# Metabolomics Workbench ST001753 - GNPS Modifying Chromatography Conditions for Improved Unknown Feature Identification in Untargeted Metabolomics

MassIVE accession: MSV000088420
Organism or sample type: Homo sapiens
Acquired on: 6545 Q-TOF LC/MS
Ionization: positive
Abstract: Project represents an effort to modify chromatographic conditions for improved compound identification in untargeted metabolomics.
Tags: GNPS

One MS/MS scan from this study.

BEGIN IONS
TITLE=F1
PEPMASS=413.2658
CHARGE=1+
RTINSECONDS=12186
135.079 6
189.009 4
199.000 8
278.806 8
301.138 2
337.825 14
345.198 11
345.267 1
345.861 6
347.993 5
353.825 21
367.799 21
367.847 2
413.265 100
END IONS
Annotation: Not annotated.
